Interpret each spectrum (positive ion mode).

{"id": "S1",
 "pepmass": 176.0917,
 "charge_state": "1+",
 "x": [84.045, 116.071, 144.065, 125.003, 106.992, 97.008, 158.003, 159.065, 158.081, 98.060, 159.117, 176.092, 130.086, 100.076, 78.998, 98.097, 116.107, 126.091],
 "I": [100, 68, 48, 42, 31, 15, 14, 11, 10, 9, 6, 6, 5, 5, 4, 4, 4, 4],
 "ann": ["C4H6NO+ (C3H8O3 lost)", "C5H10NO2+ (C2H4O2 lost)", "C6H10NO3+ (CH4O lost)", "", "", "", "", "C7H11O4+ (NH3 lost)", "C7H12NO3+ (H2O lost)", "C5H8NO+ (C2H6O3 lost)", "", "precursor", "C6H12NO2+ (CH2O2 lost)", "C5H10NO+ (C2H4O3 lost)", "", "C6H12N+ (CH2O4 lost)", "", ""]}
Interpretation: C7H14NO4+; most likely C7H13NO4 as [M+H]+. No structure assigned. Likely class: Carboxylic acids and derivatives. tR 0.9 min.
Chance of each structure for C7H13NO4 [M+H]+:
dimethyl 2-aminopentanedioate, COC(=O)CCC(N)C(=O)OC (43%)
Poly(gamma-ethyl L-glutamate), CCOC(=O)CCC(N)C(=O)O (4%)
none of these (53%)

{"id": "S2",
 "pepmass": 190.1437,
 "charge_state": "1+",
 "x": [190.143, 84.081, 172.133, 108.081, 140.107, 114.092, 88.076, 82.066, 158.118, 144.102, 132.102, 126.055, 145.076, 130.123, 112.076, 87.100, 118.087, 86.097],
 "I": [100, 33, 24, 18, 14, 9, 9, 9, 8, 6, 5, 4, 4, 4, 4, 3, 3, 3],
 "ann": ["precursor", "C5H10N+ (C4H10O3 lost)", "C9H18NO2+ (H2O lost)", "C7H10N+ (C2H10O3 lost)", "C8H14NO+ (CH6O2 lost)", "C6H12NO+ (C3H8O2 lost)", "C4H10NO+ (C5H10O2 lost)", "C5H8N+ (C4H12O3 lost)", "C8H16NO2+ (CH4O lost)", "C7H14NO2+ (C2H6O lost)", "C6H14NO2+ (C3H6O lost)", "", "", "C7H16NO+ (C2H4O2 lost)", "C6H10NO+ (C3H10O2 lost)", "", "C5H12NO2+ (C4H8O lost)", "C5H12N+ (C4H8O3 lost)"]}
Interpretation: C9H20NO3+; most likely C9H19NO3 as [M+H]+. No structure assigned. tR 1.0 min.

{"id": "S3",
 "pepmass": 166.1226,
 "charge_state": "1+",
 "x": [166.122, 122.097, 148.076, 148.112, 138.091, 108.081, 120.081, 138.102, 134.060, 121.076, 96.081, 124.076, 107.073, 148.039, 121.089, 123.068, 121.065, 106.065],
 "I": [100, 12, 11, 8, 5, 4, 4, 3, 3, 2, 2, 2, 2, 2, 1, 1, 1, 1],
 "ann": ["precursor", "C8H12N+ (C2H4O lost)", "", "C10H14N+ (H2O lost)", "C8H12NO+ (C2H4 lost)", "C7H10N+ (C3H6O lost)", "C8H10N+ (C2H6O lost)", "", "", "", "C6H10N+ (C4H6O lost)", "C7H10NO+ (C3H6 lost)", "C7H9N+•", "", "C8H11N+•", "C7H9NO+•", "C8H9O+ (C2H7N lost)", "C7H8N+ (C3H8O lost)"]}
Interpretation: Ion formula C10H16NO+; adduct and structure open. tR 1.0 min.

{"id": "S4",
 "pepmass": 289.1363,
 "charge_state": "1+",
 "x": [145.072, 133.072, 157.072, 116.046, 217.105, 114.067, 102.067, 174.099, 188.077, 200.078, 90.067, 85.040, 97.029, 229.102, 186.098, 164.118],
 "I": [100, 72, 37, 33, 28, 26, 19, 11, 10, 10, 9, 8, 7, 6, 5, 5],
 "ann": ["C4H9N4O2+ (C4H8N4O2 lost)", "", "C5H9N4O2+ (C3H8N4O2 lost)", "C3H6N3O2+ (C5H11N5O2 lost)", "C6H13N6O3+ (C2H4N2O lost)", "C4H8N3O+ (C4H9N5O3 lost)", "C3H8N3O+ (C5H9N5O3 lost)", "C5H12N5O2+ (C3H5N3O2 lost)", "C5H10N5O3+ (C3H7N3O lost)", "C6H10N5O3+ (C2H7N3O lost)", "", "C3H5N2O+", "", "", "C6H12N5O2+ (C2H5N3O2 lost)", ""]}
Interpretation: Ion formula C8H17N8O4+; adduct and structure open. tR 1.1 min.

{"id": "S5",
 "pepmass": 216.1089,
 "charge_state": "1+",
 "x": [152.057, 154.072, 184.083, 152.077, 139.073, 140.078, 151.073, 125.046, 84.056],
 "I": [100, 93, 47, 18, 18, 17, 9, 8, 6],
 "ann": ["C5H6N5O+ (C2H8O2 lost)", "C5H8N5O+ (C2H6O2 lost)", "C6H10N5O2+ (CH4O lost)", "", "", "", "", "C4H5N4O+ (C3H9NO2 lost)", "C3H6N3+ (C4H8N2O3 lost)"]}
Interpretation: C7H14N5O3+; most likely C7H13N5O3 as [M+H]+. No structure assigned. tR 1.2 min.
Chance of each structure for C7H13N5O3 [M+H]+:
COCNc1nc(O)nc(NCOC)n1 (in silico) (14%)
none of these (86%)

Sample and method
Source given for the study: environmental samples
Acquired on: Q Exactive
Preparation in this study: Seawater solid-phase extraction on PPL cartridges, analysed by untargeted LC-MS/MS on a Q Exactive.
Material: coastal sea water DOM
Extract: PPL solid-phase extraction
Data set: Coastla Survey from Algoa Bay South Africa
